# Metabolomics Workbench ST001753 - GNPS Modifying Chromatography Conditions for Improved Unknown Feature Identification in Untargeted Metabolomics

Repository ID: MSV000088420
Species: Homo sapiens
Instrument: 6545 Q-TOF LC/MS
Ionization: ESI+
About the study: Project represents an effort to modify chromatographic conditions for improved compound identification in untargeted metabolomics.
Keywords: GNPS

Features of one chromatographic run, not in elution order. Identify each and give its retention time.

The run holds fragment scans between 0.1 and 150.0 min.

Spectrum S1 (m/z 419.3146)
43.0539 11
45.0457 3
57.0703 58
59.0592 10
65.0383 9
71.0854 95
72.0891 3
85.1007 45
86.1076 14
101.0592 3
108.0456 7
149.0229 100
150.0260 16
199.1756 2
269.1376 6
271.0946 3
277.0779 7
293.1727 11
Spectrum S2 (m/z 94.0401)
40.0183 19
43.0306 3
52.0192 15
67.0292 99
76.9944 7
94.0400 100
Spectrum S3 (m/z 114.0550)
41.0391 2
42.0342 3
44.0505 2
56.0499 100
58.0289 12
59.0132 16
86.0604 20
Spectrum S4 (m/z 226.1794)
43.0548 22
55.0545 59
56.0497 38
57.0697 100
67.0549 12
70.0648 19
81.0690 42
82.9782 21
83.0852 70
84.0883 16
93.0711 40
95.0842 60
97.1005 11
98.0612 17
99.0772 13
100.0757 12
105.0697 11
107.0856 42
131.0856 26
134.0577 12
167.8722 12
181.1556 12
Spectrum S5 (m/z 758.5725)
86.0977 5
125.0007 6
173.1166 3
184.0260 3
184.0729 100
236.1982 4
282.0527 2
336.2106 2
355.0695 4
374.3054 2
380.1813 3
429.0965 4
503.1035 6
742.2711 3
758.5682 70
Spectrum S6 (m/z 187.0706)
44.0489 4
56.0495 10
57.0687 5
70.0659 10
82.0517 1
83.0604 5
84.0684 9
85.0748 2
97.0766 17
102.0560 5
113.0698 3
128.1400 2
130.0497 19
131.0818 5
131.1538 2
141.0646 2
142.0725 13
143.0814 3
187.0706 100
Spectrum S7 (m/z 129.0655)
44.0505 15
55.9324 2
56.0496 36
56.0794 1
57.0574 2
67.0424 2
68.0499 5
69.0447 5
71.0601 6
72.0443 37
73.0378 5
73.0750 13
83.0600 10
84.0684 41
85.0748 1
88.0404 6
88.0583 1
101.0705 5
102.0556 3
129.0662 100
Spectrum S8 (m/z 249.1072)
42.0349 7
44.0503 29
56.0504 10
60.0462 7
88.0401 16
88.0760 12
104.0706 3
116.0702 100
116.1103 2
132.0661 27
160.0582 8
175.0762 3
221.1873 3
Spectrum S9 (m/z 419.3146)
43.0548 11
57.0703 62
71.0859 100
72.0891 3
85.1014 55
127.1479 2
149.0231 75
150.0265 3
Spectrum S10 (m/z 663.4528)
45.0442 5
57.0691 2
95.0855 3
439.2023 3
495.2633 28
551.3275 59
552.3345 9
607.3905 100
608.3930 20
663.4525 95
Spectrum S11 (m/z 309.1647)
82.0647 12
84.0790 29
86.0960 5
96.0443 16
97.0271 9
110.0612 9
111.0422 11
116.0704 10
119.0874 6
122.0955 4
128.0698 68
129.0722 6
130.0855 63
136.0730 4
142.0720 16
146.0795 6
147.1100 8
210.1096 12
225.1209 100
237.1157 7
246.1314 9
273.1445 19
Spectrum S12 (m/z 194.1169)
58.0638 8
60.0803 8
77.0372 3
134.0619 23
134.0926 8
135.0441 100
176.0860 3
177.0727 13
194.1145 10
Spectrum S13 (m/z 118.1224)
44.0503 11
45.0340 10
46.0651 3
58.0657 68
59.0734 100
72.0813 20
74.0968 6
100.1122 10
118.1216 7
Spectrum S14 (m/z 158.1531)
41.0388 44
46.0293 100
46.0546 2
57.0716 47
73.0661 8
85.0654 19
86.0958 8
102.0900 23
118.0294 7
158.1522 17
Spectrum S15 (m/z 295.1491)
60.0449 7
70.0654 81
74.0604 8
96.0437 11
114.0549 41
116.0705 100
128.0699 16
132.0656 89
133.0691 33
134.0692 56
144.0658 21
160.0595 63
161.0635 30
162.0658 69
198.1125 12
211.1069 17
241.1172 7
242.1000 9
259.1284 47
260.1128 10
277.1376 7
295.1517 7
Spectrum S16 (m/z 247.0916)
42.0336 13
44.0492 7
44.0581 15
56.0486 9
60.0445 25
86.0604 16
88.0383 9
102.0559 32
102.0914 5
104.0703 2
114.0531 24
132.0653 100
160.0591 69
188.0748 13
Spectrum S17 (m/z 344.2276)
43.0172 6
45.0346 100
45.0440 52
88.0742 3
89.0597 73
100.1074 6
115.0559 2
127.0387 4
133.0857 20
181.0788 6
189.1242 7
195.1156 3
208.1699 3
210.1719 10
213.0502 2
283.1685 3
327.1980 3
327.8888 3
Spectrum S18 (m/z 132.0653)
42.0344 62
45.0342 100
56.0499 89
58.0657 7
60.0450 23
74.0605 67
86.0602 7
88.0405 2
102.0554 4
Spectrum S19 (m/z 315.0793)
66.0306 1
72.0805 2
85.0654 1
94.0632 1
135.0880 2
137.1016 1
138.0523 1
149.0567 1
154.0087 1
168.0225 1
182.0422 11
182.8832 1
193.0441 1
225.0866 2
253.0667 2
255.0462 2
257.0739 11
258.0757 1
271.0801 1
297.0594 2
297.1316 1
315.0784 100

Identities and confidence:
S1 (419.3146): [M+H]+, C26H42O4, CC(C)CCCCCCOC(=O)c1ccccc1C(=O)OCCCCCCC(C)C, Diisononyl phthalate [level 2] Could also be Bis(3,5,5-trimethylhexyl) phthalate (CC(CCOC(=O)c1ccccc1C(=O)OCCC(C)CC(C)(C)C)CC(C)(C)C). Compound class: Benzene and substituted derivatives. Observed at 128.2 min.
Peak formulas, by exact mass: 57.0703 = C4H9+ | 71.0854 = C5H11+ | 85.1007 = C6H13+ | 149.0229 = C8H5O3+ | 293.1727 = C17H25O4+
S2 (94.0401): C4H4N3+; most likely C4H3N3 as [M+H]+. No structure assigned. Observed at 86.3 min.
Peak formulas, by exact mass: 40.0183 = C2H2N+ loss of C2H2N2 | 52.0192 = C3H2N+ loss of CH2N2 | 67.0292 = C3H3N2+ loss of HCN | 94.0400 = precursor
S3 (114.0550): Ion formula C5H8NO2+; adduct and structure open. Observed at 72.2 min.
Peak formulas, by exact mass: 56.0499 = C3H6N+ loss of C2H2O2 | 58.0289 = C2H4NO+ loss of C3H4O | 59.0132 = C2H3O2+ loss of C3H5N | 86.0604 = C4H8NO+ loss of CO
S4 (226.1794): C13H24NO2+; most likely C13H23NO2 as [M+H]+. No structure assigned. Observed at 129.2 min.
Peak formulas, by exact mass: 43.0548 = C3H7+ | 55.0545 = C4H7+ | 56.0497 = C3H6N+ | 57.0697 = C4H9+ | 67.0549 = C5H7+ | 70.0648 = C4H8N+ | 81.0690 = C6H9+ | 83.0852 = C6H11+ | 93.0711 = C7H9+ | 95.0842 = C7H11+ | 97.1005 = C7H13+ | 98.0612 = C5H8NO+ | 100.0757 = C5H10NO+ | 105.0697 = C8H9+ | 107.0856 = C8H11+ | 131.0856 = C10H11+ loss of C3H13NO2
S5 (758.5725): phosphatidylcholine; PC 34:2; C42H80NO8P; [M+H]+. Observed at 127.3 min.
Peak formulas, by exact mass: 125.0007 = C2H6O4P+ | 184.0729 = C5H15NO4P+ | 758.5682 = precursor
S6 (187.0706): Ion formula C7H11N2O4+; adduct and structure open. Class: Carboxylic acids and derivatives. Observed at 71.1 min.
Peak formulas, by exact mass: 44.0489 = C2H6N+ | 56.0495 = C3H6N+ | 57.0687 = C4H9+ | 70.0659 = C4H8N+ | 83.0604 = C4H7N2+ | 97.0766 = C5H9N2+ loss of C2H2O4 | 102.0560 = C4H8NO2+ loss of C3H3NO2 | 113.0698 = C5H9N2O+ loss of C2H2O3 | 130.0497 = C5H8NO3+ loss of C2H3NO | 131.0818 = C5H11N2O2+ loss of C2O2 | 141.0646 = C6H9N2O2+ loss of CH2O2 | 143.0814 = C6H11N2O2+ loss of CO2 | 187.0706 = precursor
S7 (129.0655): C5H9N2O2+; most likely C5H8N2O2 as [M+H]+. No structure assigned. Class: Carboxylic acids and derivatives. Observed at 71.2 min.
Candidates for C5H8N2O2 [M+H]+, with the chance of each: 0.13 2-(4,5-dihydroimidazol-1-yl)acetic acid, O=C(O)CN1C=NCC1 (in silico) | 0.05 1,2,3,6-tetrahydropyrazine-5-carboxylic acid, O=C(O)C1=NCCNC1 | 0.04 3-methyl-4,5-dihydroimidazole-4-carboxylic acid, CN1C=NCC1C(=O)O | 0.04 1-methyl-4,5-dihydroimidazole-4-carboxylic acid, CN1C=NC(C(=O)O)C1 | 0.74 not listed
Peak formulas, by exact mass: 44.0505 = C2H6N+ loss of C3H3NO2 | 56.0496 = C3H6N+ loss of C2H3NO2 | 68.0499 = C4H6N+ loss of CH3NO2 | 69.0447 = C3H5N2+ loss of C2H4O2 | 71.0601 = C3H7N2+ loss of C2H2O2 | 72.0443 = C3H6NO+ loss of C2H3NO | 73.0750 = C3H9N2+ loss of C2O2 | 83.0600 = C4H7N2+ loss of CH2O2 | 88.0404 = C3H6NO2+ loss of C2H3N | 101.0705 = C4H9N2O+ loss of CO | 102.0556 = C4H8NO2+ loss of HCN | 129.0662 = precursor
S8 (249.1072): C9H17N2O6+; most likely C9H16N2O6 as [M+H]+. No structure assigned. Class: Carboxylic acids and derivatives. Observed at 68.2 min.
Candidates for C9H16N2O6 [M+H]+, with the chance of each: 0.38 2-[2-[bis(carboxymethyl)amino]ethyl-methylamino]acetic acid, CN(CCN(CC(=O)O)CC(=O)O)CC(=O)O | 0.03 CC(NCCN(CC(=O)O)CC(=O)O)C(=O)O (in silico) | 0.59 not listed
Peak formulas, by exact mass: 42.0349 = C2H4N+ | 44.0503 = C2H6N+ | 56.0504 = C3H6N+ | 88.0401 = C3H6NO2+ | 88.0760 = C4H10NO+ | 116.0702 = C5H10NO2+ | 132.0661 = C5H10NO3+
S9 (419.3146): Bis(3,5,5-trimethylhexyl) phthalate, C26H42O4, [M+H]+, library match (level 2). SMILES CC(CCOC(=O)c1ccccc1C(=O)OCCC(C)CC(C)(C)C)CC(C)(C)C Isomers are not excluded. Observed at 127.1 min.
Peak formulas, by exact mass: 43.0548 = C3H7+ | 57.0703 = C4H9+ | 71.0859 = C5H11+ | 85.1014 = C6H13+ | 127.1479 = C9H19+ | 149.0231 = C8H5O3+
S10 (663.4528): [M+H]+ of C42H63O4P. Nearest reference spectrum Tris(2,4-di-tert-butylphenyl)phosphate, c1cc(C(C)(C)C)cc(C(C)(C)C)c1OP(=O)(Oc1ccc(C(C)(C)C)cc1C(C)(C)C)Oc1ccc(C(C)(C)C)cc1C(C)(C)C; the fit is partial, so an isomer is as likely. Class: Organic acids and derivatives / Organic phosphoric acids and derivatives. Observed at 127.2 min.
Peak formulas, by exact mass: 439.2023 = C26H32O4P+ | 495.2633 = C30H40O4P+ | 551.3275 = C34H48O4P+ | 607.3905 = C38H56O4P+ loss of C4H8 | 663.4525 = precursor
S11 (309.1647): Formula C12H24N2O7, ion [M+H]+. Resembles fructosyl-lysine (NC(CCCCNCC(=O)C(O)C(O)C(O)CO)C(=O)O) but not peak for peak; possibly an isomer. Compound class: Organic acids and derivatives / Carboxylic acids and derivatives. Observed at 72.2 min.
Peak formulas, by exact mass: 82.0647 = C5H8N+ | 86.0960 = C5H12N+ | 96.0443 = C5H6NO+ | 97.0271 = C5H5O2+ | 110.0612 = C6H8NO+ | 128.0698 = C6H10NO2+ | 130.0855 = C6H12NO2+ | 273.1445 = C12H21N2O5+ loss of 2 H2O
S12 (194.1169): Ion formula C11H16NO2+; adduct and structure open. Observed at 79.3 min.
Peak formulas, by exact mass: 58.0638 = C3H8N+ | 60.0803 = C3H10N+ | 135.0441 = C8H7O2+ loss of C3H9N
S13 (118.1224): Ion formula C6H16NO+; adduct and structure open. Class: Organonitrogen compounds. Observed at 71.3 min.
Peak formulas, by exact mass: 44.0503 = C2H6N+ loss of C4H10O | 45.0340 = C2H5O+ loss of C4H11N | 58.0657 = C3H8N+ loss of C3H8O | 72.0813 = C4H10N+ loss of C2H6O | 74.0968 = C4H12N+ loss of C2H4O | 100.1122 = C6H14N+ loss of H2O | 118.1216 = precursor
S14 (158.1531): C9H20NO+; most likely C9H19NO as [M+H]+. No structure assigned. Class: Carboxylic acids and derivatives. Observed at 129.7 min.
Peak formulas, by exact mass: 41.0388 = C3H5+ | 46.0293 = CH4NO+ | 85.0654 = C5H9O+ loss of C4H11N | 86.0958 = C5H12N+ loss of C4H8O | 102.0900 = C5H12NO+ loss of C4H8 | 158.1522 = precursor
S15 (295.1491): C11H23N2O7+; most likely C11H22N2O7 as [M+H]+. No structure assigned. Class: Carboxylic acids and derivatives. Observed at 72.4 min.
Peak formulas, by exact mass: 60.0449 = C2H6NO+ | 70.0654 = C4H8N+ | 74.0604 = C3H8NO+ | 96.0437 = C5H6NO+ | 114.0549 = C5H8NO2+ | 116.0705 = C5H10NO2+ | 128.0699 = C6H10NO2+ | 132.0656 = C5H10NO3+ | 144.0658 = C6H10NO3+ | 160.0595 = C6H10NO4+ | 198.1125 = C10H16NO3+ loss of CH7NO4 | 211.1069 = C10H15N2O3+ loss of CH8O4 | 241.1172 = C11H17N2O4+ loss of 3 H2O | 259.1284 = C11H19N2O5+ loss of 2 H2O | 260.1128 = C11H18NO6+ loss of H2O + NH3 | 277.1376 = C11H21N2O6+ loss of H2O | 295.1517 = precursor
S16 (247.0916): Ion formula C9H15N2O6+; adduct and structure open. Class: Carboxylic acids and derivatives. Observed at 68.4 min.
Candidates, with the chance of each: 0.17 O=C(O)CN(CO)CCN(CC(=O)O)CC(=O)O as [M+H-H2O]+ | 0.06 C=[N+](CCN(CC(=O)O)CC(=O)O)CC(=O)O as [M]+ | 0.77 not listed
Peak formulas, by exact mass: 42.0336 = C2H4N+ | 44.0492 = C2H6N+ | 56.0486 = C3H6N+ | 60.0445 = C2H6NO+ | 86.0604 = C4H8NO+ | 88.0383 = C3H6NO2+ | 102.0559 = C4H8NO2+ | 102.0914 = C5H12NO+ | 132.0653 = C5H10NO3+ | 160.0591 = C6H10NO4+ loss of C3H5NO2
S17 (344.2276): C14H30O8, seen as [M+NH4]+; assigned to heptaethylene glycol, OCCOCCOCCOCCOCCOCCOCCO. Class: Organooxygen compounds. Observed at 129.0 min.
Candidates for C14H30O8 [M+NH4]+, with the chance of each: 0.94 heptaethylene glycol, OCCOCCOCCOCCOCCOCCOCCO | 0.06 not listed
Peak formulas, by exact mass: 43.0172 = C2H3O+ | 45.0346 = C2H5O+ | 89.0597 = C4H9O2+ | 133.0857 = C6H13O3+
S18 (132.0653): C5H10NO3+; most likely C5H9NO3 as [M+H]+. No structure assigned. Observed at 71.6 min.
Candidates for C5H9NO3 [M+H]+, with the chance of each: 0.06 3-(2-hydroxyethyl)-1,3-oxazolidin-5-one, O=C1CN(CCO)CO1 | 0.06 2-(1,3-oxazolidin-3-yl)acetic acid, O=C(O)CN1CCOC1 | 0.88 not listed
Peak formulas, by exact mass: 42.0344 = C2H4N+ loss of C3H6O3 | 45.0342 = C2H5O+ loss of C3H5NO2 | 56.0499 = C3H6N+ loss of C2H4O3 | 58.0657 = C3H8N+ loss of C2H2O3 | 60.0450 = C2H6NO+ loss of C3H4O2 | 74.0605 = C3H8NO+ loss of C2H2O2 | 86.0602 = C4H8NO+ loss of CH2O2
S19 (315.0793): Level 3: C10H16N2O8 | [M+Na]+ | EDTA or isomer | O=C(O)CN(CCN(CC(=O)O)CC(=O)O)CC(=O)O. (Carboxylic acids and derivatives). Observed at 76.9 min.
Peak formulas, by exact mass: 72.0805 = C4H10N+ | 138.0523 = C5H9NNaO2+ | 182.0422 = C6H9NNaO4+ | 257.0739 = C8H14N2NaO6+ loss of C2H2O2 | 315.0784 = precursor
